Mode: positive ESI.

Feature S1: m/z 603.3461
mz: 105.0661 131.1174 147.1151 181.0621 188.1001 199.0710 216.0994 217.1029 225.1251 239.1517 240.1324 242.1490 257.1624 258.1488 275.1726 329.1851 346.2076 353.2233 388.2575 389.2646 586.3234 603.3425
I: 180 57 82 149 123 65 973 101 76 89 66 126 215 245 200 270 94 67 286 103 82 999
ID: Ion C25H47N8O9+, likely [M+H]+ of C25H46N8O9; structure open. Class: Polypeptides. Eluted at 0.4 min.
Ranked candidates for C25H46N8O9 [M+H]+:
- 0.10 CC(C)CC(NC(=O)C(CCC(N)=O)NC(=O)C(N)CO)C(=O)NC(CCC(N)=O)C(=O)NC(CCCCN)C(=O)O (in silico)
- 0.90 none of these

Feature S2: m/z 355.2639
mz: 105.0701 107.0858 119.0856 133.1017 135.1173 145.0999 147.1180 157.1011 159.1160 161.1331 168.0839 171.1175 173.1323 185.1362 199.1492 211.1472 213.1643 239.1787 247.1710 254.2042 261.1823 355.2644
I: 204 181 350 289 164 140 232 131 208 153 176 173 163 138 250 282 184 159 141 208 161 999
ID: Assigned ions: 211.1472 C16H19+, 199.1492 C15H19+, 133.1017 C10H13+, 119.0856 C9H11+. Composition C24H35O2+; not identified further. Class: Steroids and steroid derivatives. Eluted at 5.8 min.

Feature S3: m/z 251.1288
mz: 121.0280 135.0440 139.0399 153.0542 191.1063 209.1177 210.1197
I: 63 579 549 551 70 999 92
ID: Peaks explained: 209.1177 C12H17O3+, 153.0542 C8H9O3+, 139.0399 C7H7O3+, 135.0440 C8H7O2+. Ion C14H19O4+, likely [M+H]+ of C14H18O4; structure open. Eluted at 6.0 min.

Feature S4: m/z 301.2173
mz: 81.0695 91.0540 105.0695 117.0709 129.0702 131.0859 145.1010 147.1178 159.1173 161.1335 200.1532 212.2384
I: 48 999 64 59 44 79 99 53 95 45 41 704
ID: Assigned ions: 159.1173 C12H15+, 145.1010 C11H13+, 131.0859 C10H11+, 91.0540 C7H7+. Composition C20H29O2+; not identified further. Eluted at 6.9 min.

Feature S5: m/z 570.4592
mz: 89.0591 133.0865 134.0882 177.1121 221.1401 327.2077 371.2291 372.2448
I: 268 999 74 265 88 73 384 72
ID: Ion C29H64NO9+, likely [M+NH4]+ of C29H60O9; structure open. Class: Organooxygen compounds. Eluted at 8.1 min.
Ranked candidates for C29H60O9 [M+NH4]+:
- 0.26 CCCCCCCCCCCC(C)OCCOCCOCCOCCOCCOCCOCCOCCO
- 0.14 CCCCCCCCCCCCCOCCOCCOCCOCCOCCOCCOCCOCCO
- 0.04 CCCCCCCCCCC(CC)OCCOCCOCCOCCOCCOCCOCCOCCO (in silico)
- 0.03 CCCCCCC(CCCCCC)OCCOCCOCCOCCOCCOCCOCCOCCO (in silico)
- 0.53 none of these

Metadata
Source: Homo sapiens
Instrument: maXis
Material: blood plasma
Method: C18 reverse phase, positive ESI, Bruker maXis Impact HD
Extract: ethanol-water (9:1)
Clinical group: healthy
Dataset: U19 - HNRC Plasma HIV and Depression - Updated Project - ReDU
Keywords: HNRC, Plasma, HIV, Depression
MassIVE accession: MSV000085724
